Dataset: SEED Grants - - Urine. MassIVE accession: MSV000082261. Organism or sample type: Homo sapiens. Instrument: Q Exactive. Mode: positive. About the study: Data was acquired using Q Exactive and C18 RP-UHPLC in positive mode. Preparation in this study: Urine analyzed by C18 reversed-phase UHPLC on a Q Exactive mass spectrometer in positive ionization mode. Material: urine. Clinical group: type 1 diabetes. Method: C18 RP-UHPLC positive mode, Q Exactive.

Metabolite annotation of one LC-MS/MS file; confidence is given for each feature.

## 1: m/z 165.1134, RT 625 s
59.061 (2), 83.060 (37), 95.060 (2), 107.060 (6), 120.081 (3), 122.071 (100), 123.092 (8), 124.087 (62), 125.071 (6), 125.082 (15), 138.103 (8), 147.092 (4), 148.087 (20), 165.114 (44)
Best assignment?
Composition C8H13N4+; not identified further.
Peaks: m/z 165.114 C8H13N4+ precursor; m/z 148.087 C8H10N3+; m/z 138.103 C7H12N3+; m/z 125.082 C5H9N4+; m/z 124.087 C6H10N3+; m/z 123.092 C7H11N2+; m/z 122.071 C6H8N3+; m/z 107.060 C6H7N2+; m/z 83.060 C4H7N2+

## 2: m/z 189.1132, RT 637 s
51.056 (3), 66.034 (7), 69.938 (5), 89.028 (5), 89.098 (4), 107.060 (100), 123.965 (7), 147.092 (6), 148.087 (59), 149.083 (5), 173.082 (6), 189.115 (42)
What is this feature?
Composition C10H13N4+; not identified further.
Peaks: m/z 189.115 C10H13N4+ precursor; m/z 173.082 C9H9N4+; m/z 148.087 C8H10N3+; m/z 147.092 C9H11N2+; m/z 107.060 C6H7N2+; m/z 66.034 C4H4N+

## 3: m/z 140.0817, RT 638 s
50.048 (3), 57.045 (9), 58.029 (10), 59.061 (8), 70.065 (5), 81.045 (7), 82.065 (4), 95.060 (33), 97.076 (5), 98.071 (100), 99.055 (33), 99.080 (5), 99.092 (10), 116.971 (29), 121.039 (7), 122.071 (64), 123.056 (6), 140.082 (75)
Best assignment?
Composition C6H10N3O+; not identified further.
Peaks: m/z 140.082 C6H10N3O+ precursor; m/z 123.056 C6H7N2O+; m/z 122.071 C6H8N3+; m/z 99.055 C4H7N2O+; m/z 98.071 C4H8N3+; m/z 97.076 C5H9N2+; m/z 95.060 C5H7N2+; m/z 81.045 C4H5N2+; m/z 70.065 C4H8N+; m/z 59.061 C2H7N2+; m/z 58.029 C2H4NO+; m/z 57.045 C2H5N2+

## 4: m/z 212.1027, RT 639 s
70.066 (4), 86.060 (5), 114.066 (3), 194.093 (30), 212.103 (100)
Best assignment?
C9H14N3O3+; most likely C9H13N3O3 as [M+H]+. No structure assigned.
Peaks: m/z 212.103 C9H14N3O3+ precursor; m/z 194.093 C9H12N3O2+; m/z 114.066 C4H8N3O+; m/z 86.060 C4H8NO+; m/z 70.066 C4H8N+

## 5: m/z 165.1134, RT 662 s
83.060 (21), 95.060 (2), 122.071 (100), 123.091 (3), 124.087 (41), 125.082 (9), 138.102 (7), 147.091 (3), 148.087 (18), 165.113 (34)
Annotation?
Composition C8H13N4+; not identified further.
Peaks: m/z 165.113 C8H13N4+ precursor; m/z 148.087 C8H10N3+; m/z 138.102 C7H12N3+; m/z 125.082 C5H9N4+; m/z 124.087 C6H10N3+; m/z 122.071 C6H8N3+; m/z 83.060 C4H7N2+

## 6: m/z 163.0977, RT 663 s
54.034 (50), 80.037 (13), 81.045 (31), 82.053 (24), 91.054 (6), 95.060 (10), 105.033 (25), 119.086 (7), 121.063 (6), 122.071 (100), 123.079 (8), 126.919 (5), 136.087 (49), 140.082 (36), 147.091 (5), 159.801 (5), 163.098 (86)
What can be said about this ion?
Composition C8H11N4+; not identified further.
Peaks: m/z 163.098 C8H11N4+ precursor; m/z 136.087 C7H10N3+; m/z 122.071 C6H8N3+; m/z 95.060 C5H7N2+; m/z 81.045 C4H5N2+; m/z 80.037 C4H4N2+•; m/z 54.034 C3H4N+

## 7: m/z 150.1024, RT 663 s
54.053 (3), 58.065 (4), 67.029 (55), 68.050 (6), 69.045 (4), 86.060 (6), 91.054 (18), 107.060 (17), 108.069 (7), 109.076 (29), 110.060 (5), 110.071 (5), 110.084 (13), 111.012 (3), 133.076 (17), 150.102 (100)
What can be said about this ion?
Composition C8H12N3+; not identified further.
Peaks: m/z 150.102 C8H12N3+ precursor; m/z 133.076 C8H9N2+; m/z 110.071 C5H8N3+; m/z 109.076 C6H9N2+; m/z 108.069 C6H8N2+•; m/z 107.060 C6H7N2+; m/z 91.054 C7H7+; m/z 69.045 C3H5N2+; m/z 68.050 C4H6N+; m/z 67.029 C3H3N2+; m/z 58.065 C3H8N+

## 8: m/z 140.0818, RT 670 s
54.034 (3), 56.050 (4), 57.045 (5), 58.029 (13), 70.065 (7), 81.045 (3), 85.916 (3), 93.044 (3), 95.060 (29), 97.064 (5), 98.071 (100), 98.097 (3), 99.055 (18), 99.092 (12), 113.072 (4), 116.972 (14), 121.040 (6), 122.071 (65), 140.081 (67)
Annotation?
C6H10N3O+; most likely C6H9N3O as [M+H]+. No structure assigned.
Peaks: m/z 140.081 C6H10N3O+ precursor; m/z 122.071 C6H8N3+; m/z 99.055 C4H7N2O+; m/z 98.071 C4H8N3+; m/z 95.060 C5H7N2+; m/z 70.065 C4H8N+; m/z 58.029 C2H4NO+; m/z 57.045 C2H5N2+; m/z 56.050 C3H6N+

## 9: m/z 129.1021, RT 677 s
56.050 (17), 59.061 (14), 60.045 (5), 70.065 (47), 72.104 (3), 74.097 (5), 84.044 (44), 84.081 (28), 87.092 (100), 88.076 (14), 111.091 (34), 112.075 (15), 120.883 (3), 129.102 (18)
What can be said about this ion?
C6H13N2O+; most likely C6H12N2O as [M+H]+. No structure assigned.
Peaks: m/z 129.102 C6H13N2O+ precursor; m/z 112.075 C6H10NO+; m/z 111.091 C6H11N2+; m/z 88.076 C4H10NO+; m/z 87.092 C4H11N2+; m/z 84.081 C5H10N+; m/z 84.044 C4H6NO+; m/z 74.097 C4H12N+; m/z 70.065 C4H8N+; m/z 60.045 C2H6NO+; m/z 59.061 C2H7N2+; m/z 56.050 C3H6N+

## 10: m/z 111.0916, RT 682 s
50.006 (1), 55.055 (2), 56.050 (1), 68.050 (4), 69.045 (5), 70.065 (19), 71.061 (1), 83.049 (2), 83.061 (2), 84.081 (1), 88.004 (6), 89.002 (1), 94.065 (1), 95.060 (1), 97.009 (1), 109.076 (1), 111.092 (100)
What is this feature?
Composition C6H11N2+; not identified further.
Peaks: m/z 111.092 C6H11N2+ precursor; m/z 95.060 C5H7N2+; m/z 94.065 C6H8N+; m/z 83.061 C4H7N2+; m/z 71.061 C3H7N2+; m/z 70.065 C4H8N+; m/z 69.045 C3H5N2+; m/z 68.050 C4H6N+; m/z 56.050 C3H6N+; m/z 55.055 C4H7+

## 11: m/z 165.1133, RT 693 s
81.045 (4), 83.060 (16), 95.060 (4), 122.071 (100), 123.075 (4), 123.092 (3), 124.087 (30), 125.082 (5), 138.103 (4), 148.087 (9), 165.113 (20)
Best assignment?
Composition C8H13N4+; not identified further.
Peaks: m/z 165.113 C8H13N4+ precursor; m/z 148.087 C8H10N3+; m/z 138.103 C7H12N3+; m/z 125.082 C5H9N4+; m/z 124.087 C6H10N3+; m/z 122.071 C6H8N3+; m/z 95.060 C5H7N2+; m/z 83.060 C4H7N2+

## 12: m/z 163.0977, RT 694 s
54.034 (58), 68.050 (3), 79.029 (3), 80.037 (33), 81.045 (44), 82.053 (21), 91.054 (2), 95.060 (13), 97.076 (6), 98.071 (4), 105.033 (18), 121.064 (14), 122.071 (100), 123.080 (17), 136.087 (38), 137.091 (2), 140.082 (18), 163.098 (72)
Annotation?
Composition C8H11N4+; not identified further.
Peaks: m/z 163.098 C8H11N4+ precursor; m/z 136.087 C7H10N3+; m/z 123.080 C6H9N3+•; m/z 122.071 C6H8N3+; m/z 121.064 C6H7N3+•; m/z 97.076 C5H9N2+; m/z 95.060 C5H7N2+; m/z 81.045 C4H5N2+; m/z 80.037 C4H4N2+•; m/z 54.034 C3H4N+

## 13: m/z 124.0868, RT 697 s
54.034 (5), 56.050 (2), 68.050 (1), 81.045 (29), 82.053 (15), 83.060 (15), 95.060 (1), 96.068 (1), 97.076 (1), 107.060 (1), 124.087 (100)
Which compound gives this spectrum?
Composition C6H10N3+; not identified further.
Peaks: m/z 124.087 C6H10N3+ precursor; m/z 107.060 C6H7N2+; m/z 83.060 C4H7N2+; m/z 81.045 C4H5N2+; m/z 68.050 C4H6N+; m/z 56.050 C3H6N+; m/z 54.034 C3H4N+

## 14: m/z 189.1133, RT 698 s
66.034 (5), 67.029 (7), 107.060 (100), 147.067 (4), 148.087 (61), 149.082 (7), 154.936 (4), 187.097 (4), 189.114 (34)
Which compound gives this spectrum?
Composition C10H13N4+; not identified further.
Peaks: m/z 189.114 C10H13N4+ precursor; m/z 149.082 C7H9N4+; m/z 148.087 C8H10N3+; m/z 147.067 C7H7N4+; m/z 107.060 C6H7N2+; m/z 67.029 C3H3N2+; m/z 66.034 C4H4N+

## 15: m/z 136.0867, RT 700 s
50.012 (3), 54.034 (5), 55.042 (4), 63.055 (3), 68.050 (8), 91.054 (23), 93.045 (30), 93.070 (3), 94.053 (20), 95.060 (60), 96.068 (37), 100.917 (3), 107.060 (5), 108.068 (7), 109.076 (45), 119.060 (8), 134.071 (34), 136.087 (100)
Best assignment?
Composition C7H10N3+; not identified further.
Peaks: m/z 136.087 C7H10N3+ precursor; m/z 119.060 C7H7N2+; m/z 109.076 C6H9N2+; m/z 108.068 C6H8N2+•; m/z 107.060 C6H7N2+; m/z 95.060 C5H7N2+; m/z 94.053 C5H6N2+•; m/z 93.045 C5H5N2+; m/z 68.050 C4H6N+; m/z 54.034 C3H4N+

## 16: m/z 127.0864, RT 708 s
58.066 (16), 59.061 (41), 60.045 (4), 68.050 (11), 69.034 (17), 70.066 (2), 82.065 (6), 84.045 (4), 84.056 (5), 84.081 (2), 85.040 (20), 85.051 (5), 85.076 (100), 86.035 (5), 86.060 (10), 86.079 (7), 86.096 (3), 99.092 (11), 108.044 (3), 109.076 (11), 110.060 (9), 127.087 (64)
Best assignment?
Composition C6H11N2O+; not identified further.
Peaks: m/z 127.087 C6H11N2O+ precursor; m/z 110.060 C6H8NO+; m/z 109.076 C6H9N2+; m/z 99.092 C5H11N2+; m/z 86.060 C4H8NO+; m/z 85.076 C4H9N2+; m/z 85.040 C3H5N2O+; m/z 82.065 C5H8N+; m/z 69.034 C4H5O+; m/z 68.050 C4H6N+; m/z 59.061 C2H7N2+; m/z 58.066 C3H8N+

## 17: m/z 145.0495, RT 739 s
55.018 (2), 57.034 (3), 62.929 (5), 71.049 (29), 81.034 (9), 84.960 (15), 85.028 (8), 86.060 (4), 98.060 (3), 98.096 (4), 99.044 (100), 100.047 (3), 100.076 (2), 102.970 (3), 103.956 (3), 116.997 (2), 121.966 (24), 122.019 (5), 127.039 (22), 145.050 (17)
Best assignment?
Composition C6H9O4+; not identified further.
Peaks: m/z 145.050 C6H9O4+ precursor; m/z 127.039 C6H7O3+; m/z 99.044 C5H7O2+; m/z 85.028 C4H5O2+; m/z 81.034 C5H5O+; m/z 71.049 C4H7O+
